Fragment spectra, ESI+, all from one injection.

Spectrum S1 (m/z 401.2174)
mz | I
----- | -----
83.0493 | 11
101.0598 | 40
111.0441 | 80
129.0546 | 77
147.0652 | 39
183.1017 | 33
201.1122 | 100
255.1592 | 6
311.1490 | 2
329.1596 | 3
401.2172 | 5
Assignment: Composition C20H33O8+; not identified further. Class: Carboxylic acids and derivatives. (p = 1.00). RT 11.2 min.

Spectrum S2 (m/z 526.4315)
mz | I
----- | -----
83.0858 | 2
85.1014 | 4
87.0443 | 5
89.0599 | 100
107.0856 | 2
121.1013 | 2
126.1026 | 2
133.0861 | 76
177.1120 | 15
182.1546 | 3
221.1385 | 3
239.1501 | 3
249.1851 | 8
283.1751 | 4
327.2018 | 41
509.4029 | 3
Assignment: C27H60NO8+; most likely C27H56O8 as [M+NH4]+. No structure assigned. (p = 0.98). RT 11.2 min.
Structure candidates for C27H56O8 [M+NH4]+, most likely first: CCCCCCCCCCCCCOCCOCCOCCOCCOCCOCCOCCO 0.19; CCCCCCCCCCCC(C)OCCOCCOCCOCCOCCOCCOCCO (in silico) 0.10; not listed 0.71

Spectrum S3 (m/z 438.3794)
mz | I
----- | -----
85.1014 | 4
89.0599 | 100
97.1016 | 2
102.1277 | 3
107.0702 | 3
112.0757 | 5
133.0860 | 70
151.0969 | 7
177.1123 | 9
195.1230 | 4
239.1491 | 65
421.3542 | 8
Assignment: C23H52NO6+; most likely C23H48O6 as [M+NH4]+. No structure assigned. (p = 0.94). RT 11.2 min.
Structure candidates for C23H48O6 [M+NH4]+, most likely first: 2-[2-[2-[2-(2-tridecoxyethoxy)ethoxy]ethoxy]ethoxy]ethanol, CCCCCCCCCCCCCOCCOCCOCCOCCOCCO 0.22; CCCCCCCCCCCC(C)OCCOCCOCCOCCOCCO (in silico) 0.05; not listed 0.73

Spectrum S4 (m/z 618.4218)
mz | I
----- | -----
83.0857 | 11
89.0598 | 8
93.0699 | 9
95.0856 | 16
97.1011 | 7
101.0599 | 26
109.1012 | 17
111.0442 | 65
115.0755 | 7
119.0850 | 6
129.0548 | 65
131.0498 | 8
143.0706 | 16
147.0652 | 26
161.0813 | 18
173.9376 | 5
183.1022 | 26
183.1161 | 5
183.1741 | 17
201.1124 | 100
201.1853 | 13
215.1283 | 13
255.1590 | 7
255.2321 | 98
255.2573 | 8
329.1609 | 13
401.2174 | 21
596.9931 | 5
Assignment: C32H60NO10+; most likely C32H56O10 as [M+NH4]+. No structure assigned. (p = 0.99). RT 11.2 min.

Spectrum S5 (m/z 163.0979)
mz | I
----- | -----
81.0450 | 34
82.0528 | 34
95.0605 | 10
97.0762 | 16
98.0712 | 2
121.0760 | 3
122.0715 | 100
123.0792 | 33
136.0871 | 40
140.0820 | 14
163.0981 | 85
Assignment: Composition C8H11N4+; not identified further. (p = 1.00). RT 11.3 min.

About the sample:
Source given for the study: environmental samples
Acquired on: Q Exactive
Study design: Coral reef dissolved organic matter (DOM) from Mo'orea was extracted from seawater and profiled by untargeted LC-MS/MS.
Material: seawater DOM (PPL extract)
Setting: coral reef, Mo'orea
Method: Q Exactive LC-MS/MS, PPL extract
Project: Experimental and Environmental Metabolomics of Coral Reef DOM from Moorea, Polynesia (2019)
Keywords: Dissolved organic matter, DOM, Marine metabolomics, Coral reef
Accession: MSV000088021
